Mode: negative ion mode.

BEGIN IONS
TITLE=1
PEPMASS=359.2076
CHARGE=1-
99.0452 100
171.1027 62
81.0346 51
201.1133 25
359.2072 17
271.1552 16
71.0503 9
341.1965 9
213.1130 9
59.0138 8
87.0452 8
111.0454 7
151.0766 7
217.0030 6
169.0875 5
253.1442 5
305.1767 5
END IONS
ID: C18H31O7-; most likely C18H32O7 as [M-H]-. No structure assigned. Collision energy 27.5.
Peak assignments: 359.2072 = C18H31O7- precursor; 341.1965 = C18H29O6- (H2O lost); 305.1767 = C18H25O4- (3 H2O lost); 271.1552 = C14H23O5- (C4H8O2 lost); 253.1442 = C14H21O4-; 213.1130 = C11H17O4-; 201.1133 = C10H17O4-; 171.1027 = C9H15O3-; 169.0875 = C9H13O3-; 151.0766 = C9H11O2-; 111.0454 = C6H7O2-; 99.0452 = C5H7O2-; 87.0452 = C4H7O2-; 81.0346 = C5H5O-; 71.0503 = C4H7O-; 59.0138 = C2H3O2-

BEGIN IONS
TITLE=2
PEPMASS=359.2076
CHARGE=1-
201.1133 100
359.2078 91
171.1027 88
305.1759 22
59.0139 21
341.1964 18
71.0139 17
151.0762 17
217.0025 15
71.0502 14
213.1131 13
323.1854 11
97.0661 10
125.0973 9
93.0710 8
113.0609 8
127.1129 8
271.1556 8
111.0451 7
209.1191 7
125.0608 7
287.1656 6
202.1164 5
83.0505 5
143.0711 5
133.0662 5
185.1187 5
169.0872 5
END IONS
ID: C18H31O7-; most likely C18H32O7 as [M-H]-. No structure assigned. Likely class: Fatty Acyls. Collision energy 27.5.
Peak assignments: 359.2078 = C18H31O7- precursor; 341.1964 = C18H29O6- (H2O lost); 305.1759 = C18H25O4- (3 H2O lost); 287.1656 = C18H23O3- (H8O4 lost); 271.1556 = C14H23O5- (C4H8O2 lost); 213.1131 = C11H17O4-; 209.1191 = C12H17O3-; 201.1133 = C10H17O4-; 185.1187 = C10H17O3-; 171.1027 = C9H15O3-; 169.0872 = C9H13O3-; 151.0762 = C9H11O2-; 143.0711 = C7H11O3-; 133.0662 = C9H9O-; 127.1129 = C8H15O-; 125.0973 = C8H13O-; 125.0608 = C7H9O2-; 113.0609 = C6H9O2-; 111.0451 = C6H7O2-; 97.0661 = C6H9O-; 93.0710 = C7H9-; 83.0505 = C5H7O-; 71.0502 = C4H7O-; 71.0139 = C3H3O2-; 59.0139 = C2H3O2-

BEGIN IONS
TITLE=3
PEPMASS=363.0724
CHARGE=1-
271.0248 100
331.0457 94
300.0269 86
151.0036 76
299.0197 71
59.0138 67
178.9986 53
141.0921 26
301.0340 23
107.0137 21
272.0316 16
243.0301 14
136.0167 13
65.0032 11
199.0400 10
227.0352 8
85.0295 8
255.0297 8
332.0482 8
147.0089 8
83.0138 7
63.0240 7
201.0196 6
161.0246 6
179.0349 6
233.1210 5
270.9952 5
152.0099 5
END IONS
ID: C17H15O9-; most likely C17H16O9 as [M-H]-. No structure assigned. Collision energy 27.5.
Ranked candidates for C17H16O9 [M-H]-: COC1(O)C(=O)c2c(O)cc(O)cc2OC1(OC)c1ccc(O)c(O)c1 (0.41); COC1(O)C=CC(c2oc3cc(O)cc(O)c3c(=O)c2O)=CC1(O)OC (0.03); CCOC1(c2ccc(O)c(O)c2)Oc2cc(O)cc(O)c2C(=O)C1(O)O (0.03); something else (0.53)
Peak assignments: 331.0457 = C16H11O8- (CH4O lost); 243.0301 = C13H7O5-; 227.0352 = C13H7O4-; 199.0400 = C12H7O3-; 179.0349 = C9H7O4-; 161.0246 = C9H5O3-; 136.0167 = C7H4O3-•; 85.0295 = C4H5O2-; 83.0138 = C4H3O2-; 65.0032 = C4HO-; 63.0240 = C5H3-; 59.0138 = C2H3O2-

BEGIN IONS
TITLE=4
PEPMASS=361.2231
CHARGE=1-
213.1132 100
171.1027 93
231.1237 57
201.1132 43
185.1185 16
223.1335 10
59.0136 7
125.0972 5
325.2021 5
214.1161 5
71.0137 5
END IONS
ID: C18H33O7-; most likely C18H34O7 as [M-H]-. No structure assigned. Likely class: Fatty Acyls. Collision energy 27.5.
Ranked candidates for C18H34O7 [M-H]-: CCC=CCC(O)C(O)C(O)C(O)C(O)CCCCCCCC(=O)O (in silico) (0.13); something else (0.87)
Peak assignments: 325.2021 = C18H29O5- (2 H2O lost); 231.1237 = C11H19O5-; 213.1132 = C11H17O4-; 201.1132 = C10H17O4-; 185.1185 = C10H17O3-; 171.1027 = C9H15O3-; 125.0972 = C8H13O-; 71.0137 = C3H3O2-; 59.0136 = C2H3O2-

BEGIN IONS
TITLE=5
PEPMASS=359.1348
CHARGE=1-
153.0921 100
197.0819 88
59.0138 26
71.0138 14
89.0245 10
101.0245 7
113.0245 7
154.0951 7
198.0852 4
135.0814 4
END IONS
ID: C16H23O9-; most likely C16H24O9 as [M-H]-. No structure assigned. Collision energy 27.5.
Peak assignments: 197.0819 = C10H13O4-; 153.0921 = C9H13O2-; 135.0814 = C9H11O-; 113.0245 = C5H5O3-; 101.0245 = C4H5O3-; 89.0245 = C3H5O3-; 71.0138 = C3H3O2-; 59.0138 = C2H3O2-

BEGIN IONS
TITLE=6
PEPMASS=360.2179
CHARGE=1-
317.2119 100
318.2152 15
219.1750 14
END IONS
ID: C21H30NO4-; most likely C21H31NO4 as [M-H]-. No structure assigned. Collision energy 27.5.
Peak assignments: 317.2119 = C20H29O3- (HNCO lost); 219.1750 = C15H23O-

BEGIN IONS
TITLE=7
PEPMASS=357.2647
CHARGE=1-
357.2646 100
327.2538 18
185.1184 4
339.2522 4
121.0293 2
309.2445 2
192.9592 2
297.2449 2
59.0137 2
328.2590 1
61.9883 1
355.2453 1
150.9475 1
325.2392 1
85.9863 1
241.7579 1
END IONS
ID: C20H37O5-; most likely C20H38O5 as [M-H]-. No structure assigned. Likely class: Fatty Acyls. Collision energy 27.5.
Peak assignments: 357.2646 = C20H37O5- precursor; 327.2538 = C19H35O4- (CH2O lost); 325.2392 = C19H33O4- (CH4O lost); 309.2445 = C19H33O3- (CH4O2 lost); 297.2449 = C18H33O3- (C2H4O2 lost); 185.1184 = C10H17O3-; 121.0293 = C7H5O2-; 59.0137 = C2H3O2-

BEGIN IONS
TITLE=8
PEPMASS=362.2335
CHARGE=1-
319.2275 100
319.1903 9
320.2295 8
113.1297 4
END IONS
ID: The ion is C21H32NO4-. Collision energy 27.5.
Peak assignments: 319.2275 = C20H31O3- (HNCO lost)

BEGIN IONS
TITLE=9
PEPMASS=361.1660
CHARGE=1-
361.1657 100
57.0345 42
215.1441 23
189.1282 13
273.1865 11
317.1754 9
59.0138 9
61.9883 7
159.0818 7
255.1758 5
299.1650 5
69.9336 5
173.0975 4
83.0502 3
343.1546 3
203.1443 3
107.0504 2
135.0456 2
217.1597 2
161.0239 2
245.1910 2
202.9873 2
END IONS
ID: The ion is C20H25O6-. Collision energy 27.5.
Peak assignments: 361.1657 = C20H25O6- precursor; 343.1546 = C20H23O5- (H2O lost); 317.1754 = C19H25O4- (CO2 lost); 299.1650 = C19H23O3- (CH2O3 lost); 273.1865 = C18H25O2- (C2O4 lost); 255.1758 = C18H23O-; 245.1910 = C17H25O-; 217.1597 = C15H21O-; 215.1441 = C15H19O-; 203.1443 = C14H19O-; 189.1282 = C13H17O-; 173.0975 = C12H13O-; 161.0239 = C9H5O3-; 159.0818 = C11H11O-; 135.0456 = C8H7O2-; 107.0504 = C7H7O-; 83.0502 = C5H7O-; 59.0138 = C2H3O2-; 57.0345 = C3H5O-

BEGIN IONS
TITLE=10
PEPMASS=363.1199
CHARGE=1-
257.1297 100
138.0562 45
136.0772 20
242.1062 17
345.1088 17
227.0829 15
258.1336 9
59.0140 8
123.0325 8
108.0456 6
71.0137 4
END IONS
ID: Ion formula probably C17H19N2O7-. Collision energy 27.5.
Peak assignments: 345.1088 = C17H17N2O6- (H2O lost); 257.1297 = C15H17N2O2-; 242.1062 = C14H14N2O2-•; 227.0829 = C13H11N2O2-; 138.0562 = C7H8NO2-; 136.0772 = C8H10NO-; 108.0456 = C6H6NO-; 71.0137 = C3H3O2-; 59.0140 = C2H3O2-

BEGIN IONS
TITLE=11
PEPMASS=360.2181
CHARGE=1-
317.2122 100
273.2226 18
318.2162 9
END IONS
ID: C21H30NO4-; most likely C21H31NO4 as [M-H]-. No structure assigned. Collision energy 27.5.
Peak assignments: 317.2122 = C20H29O3- (HNCO lost); 273.2226 = C19H29O- (C2HNO3 lost)

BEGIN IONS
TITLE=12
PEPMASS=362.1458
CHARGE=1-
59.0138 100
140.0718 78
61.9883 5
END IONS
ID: The ion is C15H24NO9-. Collision energy 27.5.
Peak assignments: 140.0718 = C7H10NO2-; 59.0138 = C2H3O2-

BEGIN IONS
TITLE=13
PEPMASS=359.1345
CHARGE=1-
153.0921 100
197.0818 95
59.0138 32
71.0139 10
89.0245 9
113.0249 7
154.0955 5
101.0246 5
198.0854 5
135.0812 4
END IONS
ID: C16H23O9-; most likely C16H24O9 as [M-H]-. No structure assigned. Collision energy 27.5.
Peak assignments: 197.0818 = C10H13O4-; 153.0921 = C9H13O2-; 135.0812 = C9H11O-; 113.0249 = C5H5O3-; 101.0246 = C4H5O3-; 89.0245 = C3H5O3-; 71.0139 = C3H3O2-; 59.0138 = C2H3O2-

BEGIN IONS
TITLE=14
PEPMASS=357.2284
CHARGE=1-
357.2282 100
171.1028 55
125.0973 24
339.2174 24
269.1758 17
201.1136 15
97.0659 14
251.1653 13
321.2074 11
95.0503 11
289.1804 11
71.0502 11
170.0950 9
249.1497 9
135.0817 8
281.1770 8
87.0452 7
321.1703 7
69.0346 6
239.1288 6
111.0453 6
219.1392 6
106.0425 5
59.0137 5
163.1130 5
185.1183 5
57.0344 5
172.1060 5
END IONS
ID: The ion is C19H33O6-. Likely class: Fatty Acyls. Collision energy 27.5.
Peak assignments: 357.2282 = C19H33O6- precursor; 339.2174 = C19H31O5- (H2O lost); 321.2074 = C19H29O4- (2 H2O lost); 289.1804 = C18H25O3- (CH8O3 lost); 281.1770 = C16H25O4- (C3H8O2 lost); 269.1758 = C15H25O4- (C4H8O2 lost); 251.1653 = C15H23O3-; 239.1288 = C13H19O4-; 201.1136 = C10H17O4-; 185.1183 = C10H17O3-; 171.1028 = C9H15O3-; 163.1130 = C11H15O-; 135.0817 = C9H11O-; 125.0973 = C8H13O-; 111.0453 = C6H7O2-; 97.0659 = C6H9O-; 95.0503 = C6H7O-; 87.0452 = C4H7O2-; 71.0502 = C4H7O-; 69.0346 = C4H5O-; 59.0137 = C2H3O2-; 57.0344 = C3H5O-

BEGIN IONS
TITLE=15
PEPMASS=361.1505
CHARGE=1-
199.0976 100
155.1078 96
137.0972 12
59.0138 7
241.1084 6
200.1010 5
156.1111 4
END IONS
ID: The ion is C16H25O9-. Collision energy 27.5.
Peak assignments: 241.1084 = C12H17O5-; 199.0976 = C10H15O4-; 155.1078 = C9H15O2-; 137.0972 = C9H13O-; 59.0138 = C2H3O2-

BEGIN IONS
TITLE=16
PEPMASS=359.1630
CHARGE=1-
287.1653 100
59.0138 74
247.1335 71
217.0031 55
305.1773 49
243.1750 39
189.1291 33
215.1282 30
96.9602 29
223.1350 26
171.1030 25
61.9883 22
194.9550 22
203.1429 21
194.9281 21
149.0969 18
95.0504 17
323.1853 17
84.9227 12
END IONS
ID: The ion is C18H28ClO5-. Collision energy 27.5.
Peak assignments: 287.1653 = C18H23O3- (H5ClO2 lost); 247.1335 = C15H19O3-; 243.1750 = C17H23O-; 223.1350 = C13H19O3-; 189.1291 = C13H17O-; 171.1030 = C9H15O3-; 149.0969 = C10H13O-; 95.0504 = C6H7O-; 59.0138 = C2H3O2-

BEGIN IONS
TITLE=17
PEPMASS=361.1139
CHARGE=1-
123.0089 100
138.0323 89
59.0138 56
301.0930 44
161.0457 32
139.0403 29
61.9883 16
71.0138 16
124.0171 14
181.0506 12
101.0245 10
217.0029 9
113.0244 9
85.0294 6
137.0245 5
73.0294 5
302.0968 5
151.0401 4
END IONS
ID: The ion is C15H21O10-. Likely class: Organooxygen compounds. Collision energy 27.5.
Peak assignments: 301.0930 = C13H17O8- (C2H4O2 lost); 181.0506 = C9H9O4-; 161.0457 = C6H9O5-; 151.0401 = C8H7O3-; 139.0403 = C7H7O3-; 138.0323 = C7H6O3-•; 137.0245 = C7H5O3-; 124.0171 = C6H4O3-•; 113.0244 = C5H5O3-; 101.0245 = C4H5O3-; 85.0294 = C4H5O2-; 73.0294 = C3H5O2-; 71.0138 = C3H3O2-; 59.0138 = C2H3O2-

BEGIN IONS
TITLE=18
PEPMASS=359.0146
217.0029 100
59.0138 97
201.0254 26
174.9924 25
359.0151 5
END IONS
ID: Not annotated. Collision energy 27.5.

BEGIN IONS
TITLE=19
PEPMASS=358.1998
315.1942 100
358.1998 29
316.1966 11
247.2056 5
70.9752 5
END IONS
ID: Unassigned. Collision energy 27.5.

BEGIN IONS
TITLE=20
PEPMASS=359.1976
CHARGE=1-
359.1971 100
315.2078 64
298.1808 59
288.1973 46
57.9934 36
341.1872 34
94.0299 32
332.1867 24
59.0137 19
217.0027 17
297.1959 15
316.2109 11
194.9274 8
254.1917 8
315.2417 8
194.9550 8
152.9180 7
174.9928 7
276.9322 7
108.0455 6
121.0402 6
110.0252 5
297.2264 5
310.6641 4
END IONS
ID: C20H27N2O4-; most likely C20H28N2O4 as [M-H]-. No structure assigned. Collision energy 27.5.
Peak assignments: 359.1971 = C20H27N2O4- precursor; 341.1872 = C20H25N2O3- (H2O lost); 332.1867 = C19H26NO4- (HCN lost); 315.2078 = C19H27N2O2- (CO2 lost); 298.1808 = C19H24NO2- (CH3NO2 lost); 288.1973 = C18H26NO2- (C2HNO2 lost); 254.1917 = C18H24N-; 121.0402 = C6H5N2O-; 110.0252 = C5H4NO2-; 108.0455 = C6H6NO-; 94.0299 = C5H4NO-; 59.0137 = C2H3O2-; 57.9934 = CNO2-

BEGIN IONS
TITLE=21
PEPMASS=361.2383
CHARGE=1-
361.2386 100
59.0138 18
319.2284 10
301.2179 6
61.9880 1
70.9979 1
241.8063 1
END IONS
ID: The ion is C22H33O4-. Likely class: Prenol lipids. Collision energy 27.5.
Peak assignments: 361.2386 = C22H33O4- precursor; 319.2284 = C20H31O3- (C2H2O lost); 301.2179 = C20H29O2- (C2H4O2 lost); 59.0138 = C2H3O2-

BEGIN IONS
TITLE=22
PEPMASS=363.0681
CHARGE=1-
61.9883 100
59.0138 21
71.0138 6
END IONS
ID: Precursor ion composition C12H15N2O11-; no structure assigned. Collision energy 27.5.
Peak assignments: 71.0138 = C3H3O2-; 59.0138 = C2H3O2-

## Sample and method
Study organism: Sagittaria trifolia
MS platform: Q Exactive
Title: Reference metabolome of Sagittaria trifolia, several tissues, redundant spectra removed
